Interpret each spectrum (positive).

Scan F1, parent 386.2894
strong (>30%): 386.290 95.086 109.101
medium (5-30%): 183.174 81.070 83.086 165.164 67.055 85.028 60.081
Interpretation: Likely formula C21H39NO5 ([M+H]+, ion C21H40NO5+). RT 6.3 min.
Peaks: 60.081: C3H10N+; 67.055: C5H7+; 81.070: C6H9+; 83.086: C6H11+; 85.028: C4H5O2+; 95.086: C7H11+; 109.101: C8H13+; 165.164: C12H21+; 183.174: C12H23O+; 386.290: precursor

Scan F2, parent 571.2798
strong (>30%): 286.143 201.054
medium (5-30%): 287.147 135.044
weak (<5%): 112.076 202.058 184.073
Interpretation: The ion is C34H39N2O6+. RT 6.3 min.
Peaks: 135.044: C8H7O2+; 201.054: C12H9O3+; 286.143: C17H20NO3+

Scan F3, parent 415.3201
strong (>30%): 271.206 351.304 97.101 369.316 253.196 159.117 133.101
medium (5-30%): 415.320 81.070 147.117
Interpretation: The ion is C27H43O3+. RT 6.5 min.
Peaks: 81.070: C6H9+; 97.101: C7H13+; 133.101: C10H13+; 147.117: C11H15+; 159.117: C12H15+; 253.196: C19H25+; 271.206: C19H27O+; 351.304: C26H39+ loss of CH2O2 + H2O; 369.316: C26H41O+ loss of CH2O2; 415.320: precursor

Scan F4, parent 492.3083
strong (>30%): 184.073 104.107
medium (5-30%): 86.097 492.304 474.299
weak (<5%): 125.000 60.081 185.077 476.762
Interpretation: Level 3: LPC 16:2 | C24H46NO7P | [M+H]+. RT 6.6 min.
Peaks: 86.097: C5H12N+; 104.107: C5H14NO+; 125.000: C2H6O4P+; 184.073: C5H15NO4P+; 474.299: C24H45NO6P+ loss of H2O; 492.304: precursor

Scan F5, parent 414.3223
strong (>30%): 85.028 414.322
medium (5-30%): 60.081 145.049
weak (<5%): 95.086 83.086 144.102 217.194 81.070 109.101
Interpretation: CAR 16:1;O, C23H43NO5, [M+H]+; acylcarnitine by its class-specific fragments. RT 6.7 min.
Peaks: 60.081: C3H10N+; 83.086: C6H11+; 85.028: C4H5O2+; 95.086: C7H11+; 145.049: C6H9O4+; 414.322: precursor

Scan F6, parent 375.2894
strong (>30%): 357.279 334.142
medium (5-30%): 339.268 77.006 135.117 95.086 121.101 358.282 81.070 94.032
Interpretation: The ion is C24H39O3+. RT 6.8 min.
Peaks: 81.070: C6H9+; 95.086: C7H11+; 121.101: C9H13+; 135.117: C10H15+; 339.268: C24H35O+ loss of 2 H2O; 357.279: C24H37O2+ loss of H2O

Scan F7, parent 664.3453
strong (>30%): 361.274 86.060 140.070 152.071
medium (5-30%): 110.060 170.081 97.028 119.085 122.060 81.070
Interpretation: Likely formula C31H54NO12P ([M+H]+, ion C31H55NO12P+). RT 6.9 min.
Peaks: 81.070: C6H9+; 86.060: C4H8NO+; 97.028: C5H5O2+; 110.060: C6H8NO+; 119.085: C9H11+; 122.060: C7H8NO+; 140.070: C7H10NO2+; 152.071: C8H10NO2+; 170.081: C8H12NO3+; 361.274: C23H37O3+
Candidates for C31H54NO12P [M+H]+, with the chance of each: CCCCCC=CCC=CCC=CCC=CCCCC(=O)OC(CO)COP(=O)(O)OCCNCC1(O)OCC(O)C(O)C1O (in silico) 0.14; CCCCCC=CCC=CCC=CCC=CCCCC(=O)OCC(O)COP(=O)(O)OCCNCC1(O)OCC(O)C(O)C1O (in silico) 0.08; other 0.78

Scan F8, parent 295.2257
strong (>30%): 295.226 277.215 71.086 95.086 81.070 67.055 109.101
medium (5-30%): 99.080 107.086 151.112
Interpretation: The ion is C18H31O3+. RT 7.0 min.
Peaks: 67.055: C5H7+; 71.086: C5H11+; 81.070: C6H9+; 95.086: C7H11+; 99.080: C6H11O+; 107.086: C8H11+; 109.101: C8H13+; 151.112: C10H15O+; 277.215: C18H29O2+ loss of H2O; 295.226: precursor

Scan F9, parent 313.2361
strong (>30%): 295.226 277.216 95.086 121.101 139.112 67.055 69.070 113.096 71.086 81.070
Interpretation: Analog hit: FA 18:1;O2 | [M+H-H2O]+ | delta +15.9949 | +O. That gives C18H33O4+. The link is tentative. RT 7.0 min.
Peaks: 67.055: C5H7+; 69.070: C5H9+; 71.086: C5H11+; 81.070: C6H9+; 95.086: C7H11+; 113.096: C7H13O+; 121.101: C9H13+; 139.112: C9H15O+; 277.216: C18H29O2+ loss of 2 H2O; 295.226: C18H31O3+ loss of H2O

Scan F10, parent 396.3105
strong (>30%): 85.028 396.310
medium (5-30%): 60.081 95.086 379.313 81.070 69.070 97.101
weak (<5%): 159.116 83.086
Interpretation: The ion is C23H42NO4+. RT 7.1 min.
Peaks: 60.081: C3H10N+; 69.070: C5H9+; 81.070: C6H9+; 83.086: C6H11+; 85.028: C4H5O2+; 95.086: C7H11+; 97.101: C7H13+; 159.116: C12H15+; 396.310: precursor

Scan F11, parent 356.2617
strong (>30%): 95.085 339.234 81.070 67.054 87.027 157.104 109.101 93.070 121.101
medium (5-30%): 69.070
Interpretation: Best formula C20H37NO2S as [M+H]+; not identified further. RT 7.1 min.
Peaks: 67.054: C5H7+; 69.070: C5H9+; 81.070: C6H9+; 87.027: C4H7S+; 93.070: C7H9+; 95.085: C7H11+; 109.101: C8H13+; 121.101: C9H13+; 157.104: C9H17S+; 339.234: C20H35O2S+ loss of NH3

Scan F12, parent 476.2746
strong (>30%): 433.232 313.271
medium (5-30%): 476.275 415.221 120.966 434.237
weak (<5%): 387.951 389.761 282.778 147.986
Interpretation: Lipid LPE 16:0 (C21H44NO7P, [M+Na]+), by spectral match. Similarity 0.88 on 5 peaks. RT 7.3 min.
Peaks: 415.221: C19H37NaO6P+ loss of C2H7NO; 433.232: C19H39NaO7P+ loss of C2H5N; 476.275: precursor

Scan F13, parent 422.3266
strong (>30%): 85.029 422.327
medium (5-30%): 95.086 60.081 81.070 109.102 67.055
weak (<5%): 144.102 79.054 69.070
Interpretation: The ion is C25H44NO4+. Likely class: Fatty Acyls. RT 7.4 min.
Peaks: 60.081: C3H10N+; 67.055: C5H7+; 81.070: C6H9+; 85.029: C4H5O2+; 95.086: C7H11+; 109.102: C8H13+; 144.102: C7H14NO2+; 422.327: precursor

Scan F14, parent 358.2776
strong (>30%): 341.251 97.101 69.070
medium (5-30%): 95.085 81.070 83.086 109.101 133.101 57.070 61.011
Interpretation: Ion C20H40NO2S+; neutral C20H39NO2S, RDBE 2; structure open. RT 7.5 min.
Peaks: 57.070: C4H9+; 61.011: C2H5S+; 69.070: C5H9+; 81.070: C6H9+; 83.086: C6H11+; 95.085: C7H11+; 97.101: C7H13+; 109.101: C8H13+; 133.101: C10H13+; 341.251: C20H37O2S+ loss of NH3

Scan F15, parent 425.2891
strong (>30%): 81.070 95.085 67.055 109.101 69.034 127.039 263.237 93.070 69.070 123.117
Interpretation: The ion is C24H41O6+. RT 7.6 min.
Peaks: 67.055: C5H7+; 69.034: C4H5O+; 69.070: C5H9+; 81.070: C6H9+; 93.070: C7H9+; 95.085: C7H11+; 109.101: C8H13+; 123.117: C9H15+; 127.039: C6H7O3+; 263.237: C18H31O+

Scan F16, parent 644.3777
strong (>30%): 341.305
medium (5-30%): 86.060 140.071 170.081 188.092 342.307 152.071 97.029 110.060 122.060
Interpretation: Likely formula C29H58NO12P ([M+H]+, ion C29H59NO12P+). RT 7.7 min.
Peaks: 86.060: C4H8NO+; 97.029: C5H5O2+; 110.060: C6H8NO+; 122.060: C7H8NO+; 140.071: C7H10NO2+; 152.071: C8H10NO2+; 170.081: C8H12NO3+; 188.092: C8H14NO4+; 341.305: C21H41O3+
Candidates for C29H58NO12P [M+H]+, with the chance of each: CCCCCCCCCCCCCCCCCC(=O)OCC(O)COP(=O)(O)OCCNCC1(O)OCC(O)C(O)C1O 0.20; CCCCCCCCCCCCCCCCCC(=O)OC(CO)COP(=O)(O)OCCNCC1(O)OCC(O)C(O)C1O 0.07; CCCCCCCCCCCCCCCCCC(=O)OCC(O)COP(=O)(O)OCCNC1OC(CO)C(O)C(O)C1O (in silico) 0.06; other 0.67

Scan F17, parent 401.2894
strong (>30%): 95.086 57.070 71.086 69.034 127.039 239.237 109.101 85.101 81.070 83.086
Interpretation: The ion is C22H41O6+. RT 7.8 min.
Peaks: 57.070: C4H9+; 69.034: C4H5O+; 71.086: C5H11+; 81.070: C6H9+; 83.086: C6H11+; 85.101: C6H13+; 95.086: C7H11+; 109.101: C8H13+; 127.039: C6H7O3+; 239.237: C16H31O+

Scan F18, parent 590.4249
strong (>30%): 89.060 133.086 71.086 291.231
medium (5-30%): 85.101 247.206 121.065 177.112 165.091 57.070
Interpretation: The ion is C31H60NO9+. Likely class: Phenol ethers. RT 7.9 min.
Peaks: 57.070: C4H9+; 71.086: C5H11+; 85.101: C6H13+; 121.065: C8H9O+; 165.091: C10H13O2+; 247.206: C17H27O+; 291.231: C19H31O2+

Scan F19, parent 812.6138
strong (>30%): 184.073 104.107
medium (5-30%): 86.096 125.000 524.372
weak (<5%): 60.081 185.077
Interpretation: phosphatidylcholine; PC 38:3; C46H86NO8P; [M+H]+. RT 7.9 min.
Peaks: 60.081: C3H10N+; 86.096: C5H12N+; 104.107: C5H14NO+; 125.000: C2H6O4P+; 184.073: C5H15NO4P+; 524.372: C26H55NO7P+

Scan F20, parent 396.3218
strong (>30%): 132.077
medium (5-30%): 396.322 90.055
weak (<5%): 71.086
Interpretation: Likely formula C22H41N3O3 ([M+H]+, ion C22H42N3O3+). RT 7.9 min.
Peaks: 90.055: C3H8NO2+; 132.077: C4H10N3O2+; 396.322: precursor

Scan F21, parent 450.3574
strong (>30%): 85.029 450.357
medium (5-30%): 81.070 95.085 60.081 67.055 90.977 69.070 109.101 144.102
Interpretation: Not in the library, but it fragments like CAR 20:4 offset by +2.0157 = +H2. So [M+H]+ of C27H47NO4. Likely change: two more hydrogens (a reduced form). Treat the relationship as a lead only. RT 8.0 min.
Peaks: 60.081: C3H10N+; 67.055: C5H7+; 69.070: C5H9+; 81.070: C6H9+; 85.029: C4H5O2+; 95.085: C7H11+; 109.101: C8H13+; 144.102: C7H14NO2+; 450.357: precursor

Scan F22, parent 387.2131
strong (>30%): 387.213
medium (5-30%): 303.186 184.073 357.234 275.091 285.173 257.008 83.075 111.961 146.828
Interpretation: No confident match or formula. RT 8.0 min.

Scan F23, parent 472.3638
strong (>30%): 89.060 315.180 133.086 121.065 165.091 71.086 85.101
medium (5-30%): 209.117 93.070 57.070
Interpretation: Likely formula C26H46O6 ([M+NH4]+, ion C26H50NO6+). RT 8.2 min.
Peaks: 57.070: C4H9+; 71.086: C5H11+; 85.101: C6H13+; 93.070: C7H9+; 121.065: C8H9O+; 165.091: C10H13O2+; 209.117: C12H17O3+; 315.180: C16H27O6+
Candidates for C26H46O6 [M+NH4]+, with the chance of each: CCCCCCCC(C)(C)c1ccc(OCCOCCOCCOCCOCCO)cc1 (in silico) 0.07; CCCCCCCCCCc1ccc(OCCOCCOCCOCCOCCO)cc1 (in silico) 0.06; other 0.87

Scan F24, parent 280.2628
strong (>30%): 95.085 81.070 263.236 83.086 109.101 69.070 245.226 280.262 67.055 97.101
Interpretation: The ion is C18H34NO+. RT 8.3 min.
Peaks: 67.055: C5H7+; 69.070: C5H9+; 81.070: C6H9+; 83.086: C6H11+; 95.085: C7H11+; 97.101: C7H13+; 109.101: C8H13+; 245.226: C18H29+ loss of H2O + NH3; 263.236: C18H31O+ loss of NH3; 280.262: precursor

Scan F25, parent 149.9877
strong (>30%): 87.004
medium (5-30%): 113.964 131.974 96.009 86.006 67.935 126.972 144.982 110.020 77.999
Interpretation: No annotation. RT 8.4 min.

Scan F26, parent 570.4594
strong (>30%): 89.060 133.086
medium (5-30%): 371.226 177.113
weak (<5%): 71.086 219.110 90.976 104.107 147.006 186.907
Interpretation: Likely formula C29H60O9 ([M+NH4]+, ion C29H64NO9+). RT 8.4 min.
Peaks: 89.060: C4H9O2+; 133.086: C6H13O3+; 177.113: C8H17O4+; 371.226: C16H35O9+
Candidates for C29H60O9 [M+NH4]+, with the chance of each: CCCCCCCCCCCC(C)OCCOCCOCCOCCOCCOCCOCCOCCO 0.26; CCCCCCCCCCCCCOCCOCCOCCOCCOCCOCCOCCOCCO 0.14; CCCCCCCCCCC(CC)OCCOCCOCCOCCOCCOCCOCCOCCO (in silico) 0.04; CCCCCCC(CCCCCC)OCCOCCOCCOCCOCCOCCOCCOCCO (in silico) 0.03; other 0.53

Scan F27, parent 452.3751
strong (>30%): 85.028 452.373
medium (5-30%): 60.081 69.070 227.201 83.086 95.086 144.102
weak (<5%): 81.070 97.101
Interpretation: The ion is C27H50NO4+. RT 8.5 min.
Peaks: 60.081: C3H10N+; 69.070: C5H9+; 83.086: C6H11+; 85.028: C4H5O2+; 95.086: C7H11+; 144.102: C7H14NO2+; 227.201: C14H27O2+; 452.373: precursor

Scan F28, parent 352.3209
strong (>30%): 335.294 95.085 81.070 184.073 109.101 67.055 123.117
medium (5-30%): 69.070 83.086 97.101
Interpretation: Ion C22H42NO2+; neutral C22H41NO2, RDBE 3; structure open. RT 8.5 min.
Peaks: 67.055: C5H7+; 69.070: C5H9+; 81.070: C6H9+; 83.086: C6H11+; 95.085: C7H11+; 97.101: C7H13+; 109.101: C8H13+; 123.117: C9H15+; 335.294: C22H39O2+ loss of NH3

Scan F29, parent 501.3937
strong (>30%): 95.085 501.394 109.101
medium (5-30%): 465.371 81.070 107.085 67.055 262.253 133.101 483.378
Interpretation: The ion is C32H53O4+. RT 8.6 min.
Peaks: 67.055: C5H7+; 81.070: C6H9+; 95.085: C7H11+; 107.085: C8H11+; 109.101: C8H13+; 133.101: C10H13+; 465.371: C32H49O2+ loss of 2 H2O; 501.394: precursor

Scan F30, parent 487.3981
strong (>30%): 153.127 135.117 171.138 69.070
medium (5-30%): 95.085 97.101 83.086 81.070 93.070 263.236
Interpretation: Likely formula C28H54O6 ([M+H]+, ion C28H55O6+). RT 8.7 min.
Peaks: 69.070: C5H9+; 81.070: C6H9+; 83.086: C6H11+; 93.070: C7H9+; 95.085: C7H11+; 97.101: C7H13+; 135.117: C10H15+; 153.127: C10H17O+; 171.138: C10H19O2+; 263.236: C18H31O+
Candidates for C28H54O6 [M+H]+, with the chance of each: CCCCCCCCC(O)C(CCCCCCCC(=O)O)OC(=O)CC(C)CCCC(C)(C)O 0.30; CCCCCCCCC(OC(=O)CC(C)CCCC(C)(C)O)C(O)CCCCCCCC(=O)O 0.06; other 0.64

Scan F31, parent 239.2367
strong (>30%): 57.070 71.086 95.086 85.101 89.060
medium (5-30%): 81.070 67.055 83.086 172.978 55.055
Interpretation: The ion is C16H31O+. RT 8.8 min.
Peaks: 55.055: C4H7+; 57.070: C4H9+; 67.055: C5H7+; 71.086: C5H11+; 81.070: C6H9+; 83.086: C6H11+; 85.101: C6H13+; 95.086: C7H11+

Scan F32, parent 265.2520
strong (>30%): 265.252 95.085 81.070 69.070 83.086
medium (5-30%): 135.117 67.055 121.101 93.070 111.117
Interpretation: The ion is C18H33O+. Likely class: Fatty Acyls. RT 8.9 min.
Peaks: 67.055: C5H7+; 69.070: C5H9+; 81.070: C6H9+; 83.086: C6H11+; 93.070: C7H9+; 95.085: C7H11+; 111.117: C8H15+; 121.101: C9H13+; 135.117: C10H15+; 265.252: precursor

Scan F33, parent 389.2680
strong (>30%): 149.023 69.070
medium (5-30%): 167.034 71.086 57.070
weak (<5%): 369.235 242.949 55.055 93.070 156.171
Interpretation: The ion is C24H37O4+. RT 8.9 min.
Peaks: 57.070: C4H9+; 69.070: C5H9+; 71.086: C5H11+; 149.023: C8H5O3+; 167.034: C8H7O4+

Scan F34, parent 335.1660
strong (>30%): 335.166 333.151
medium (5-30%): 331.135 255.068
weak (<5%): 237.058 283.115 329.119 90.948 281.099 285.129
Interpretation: Not annotated. RT 8.9 min.

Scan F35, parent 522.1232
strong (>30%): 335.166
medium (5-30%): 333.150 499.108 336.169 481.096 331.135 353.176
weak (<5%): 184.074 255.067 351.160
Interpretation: Unknown. RT 8.9 min.

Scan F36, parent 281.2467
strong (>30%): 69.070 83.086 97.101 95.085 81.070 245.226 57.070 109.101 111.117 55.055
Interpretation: The ion is C18H33O2+. RT 8.9 min.
Peaks: 55.055: C4H7+; 57.070: C4H9+; 69.070: C5H9+; 81.070: C6H9+; 83.086: C6H11+; 95.085: C7H11+; 97.101: C7H13+; 109.101: C8H13+; 111.117: C8H15+; 245.226: C18H29+ loss of 2 H2O

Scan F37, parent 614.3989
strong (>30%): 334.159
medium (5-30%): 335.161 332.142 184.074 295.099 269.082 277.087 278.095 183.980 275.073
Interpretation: Unassigned. RT 9.0 min.

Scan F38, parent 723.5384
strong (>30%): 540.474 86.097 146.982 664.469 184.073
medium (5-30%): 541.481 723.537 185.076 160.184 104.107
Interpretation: Likely formula C39H77N2O6P ([M+Na]+, ion C39H77N2NaO6P+). RT 9.0 min.
Peaks: 86.097: C5H12N+; 104.107: C5H14NO+; 146.982: C2H5NaO4P+; 540.474: C34H63NNaO2+; 664.469: C36H68NNaO6P+ loss of C3H9N; 723.537: precursor

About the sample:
Organism: Homo sapiens
MS platform: Q Exactive
Preparation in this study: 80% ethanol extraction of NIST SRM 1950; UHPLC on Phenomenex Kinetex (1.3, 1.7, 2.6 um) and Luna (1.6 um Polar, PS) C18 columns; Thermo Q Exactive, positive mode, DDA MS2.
Method: Kinetex 1.7 um C18
Extract: 80% ethanol
Material: serum (NIST SRM 1950)
Dose: dilution factor 1
Title: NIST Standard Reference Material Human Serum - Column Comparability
